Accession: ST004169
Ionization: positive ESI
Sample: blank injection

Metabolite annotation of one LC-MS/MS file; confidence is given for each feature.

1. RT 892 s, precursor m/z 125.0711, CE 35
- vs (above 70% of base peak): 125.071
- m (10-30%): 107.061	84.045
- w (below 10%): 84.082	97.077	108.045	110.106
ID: Ion formula C6H9N2O+; adduct and structure open. (p = 1.00).
Assigned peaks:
m/z 125.071 C6H9N2O+ (precursor)
m/z 108.045 C6H6NO+ (NH3 lost)
m/z 107.061 C6H7N2+ (H2O lost)
m/z 97.077 C5H9N2+ (CO lost)
m/z 84.045 C4H6NO+ (C2H3N lost)

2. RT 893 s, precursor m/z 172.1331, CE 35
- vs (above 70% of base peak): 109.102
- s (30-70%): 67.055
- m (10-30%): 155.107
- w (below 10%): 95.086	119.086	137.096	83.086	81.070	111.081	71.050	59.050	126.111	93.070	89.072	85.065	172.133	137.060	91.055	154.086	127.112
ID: Ion formula C9H18NO2+; adduct and structure open. (p = 1.00).
Assigned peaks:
m/z 172.133 C9H18NO2+ (precursor)
m/z 155.107 C9H15O2+ (NH3 lost)
m/z 137.096 C9H13O+ (H2O + NH3 lost)
m/z 119.086 C9H11+ (2 H2O + NH3 lost)
m/z 109.102 C8H13+ (CH5NO2 lost)
m/z 95.086 C7H11+ (C2H7NO2 lost)
m/z 83.086 C6H11+ (C3H7NO2 lost)
m/z 81.070 C6H9+ (C3H9NO2 lost)
m/z 67.055 C5H7+

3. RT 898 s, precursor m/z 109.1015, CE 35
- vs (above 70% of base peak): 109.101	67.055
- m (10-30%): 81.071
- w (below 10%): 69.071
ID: Ion formula C8H13+; adduct and structure open. (p = 0.93).
Assigned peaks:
m/z 109.101 C8H13+ (precursor)
m/z 81.071 C6H9+ (C2H4 lost)
m/z 69.071 C5H9+ (C3H4 lost)
m/z 67.055 C5H7+ (C3H6 lost)

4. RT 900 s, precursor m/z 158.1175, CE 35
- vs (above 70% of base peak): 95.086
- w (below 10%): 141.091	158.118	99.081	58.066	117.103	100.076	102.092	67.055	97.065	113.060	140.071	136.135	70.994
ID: Ion formula C8H16NO2+; adduct and structure open. (p = 1.00).
Assigned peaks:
m/z 158.118 C8H16NO2+ (precursor)
m/z 141.091 C8H13O2+ (NH3 lost)
m/z 99.081 C6H11O+ (C2H5NO lost)
m/z 95.086 C7H11+ (CH5NO2 lost)
Candidates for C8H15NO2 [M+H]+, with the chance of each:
tranexamic acid, NCC1CCC(C(=O)O)CC1 25%
other 75%

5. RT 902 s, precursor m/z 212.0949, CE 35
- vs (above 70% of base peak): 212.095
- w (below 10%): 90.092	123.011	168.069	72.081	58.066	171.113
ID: Ion formula C7H18NO4S+; adduct and structure open. Likely class: Organic sulfonic acids and derivatives. (p = 1.00).
Assigned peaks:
m/z 212.095 C7H18NO4S+ (precursor)
m/z 168.069 C5H14NO3S+ (C2H4O lost)
m/z 123.011 C3H7O3S+ (C4H11NO lost)
m/z 90.092 C4H12NO+
m/z 72.081 C4H10N+
m/z 58.066 C3H8N+
Candidates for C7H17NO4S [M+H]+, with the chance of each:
C[N+](C)(CCO)CCCS(=O)(=O)[O-] 30%
other 70%
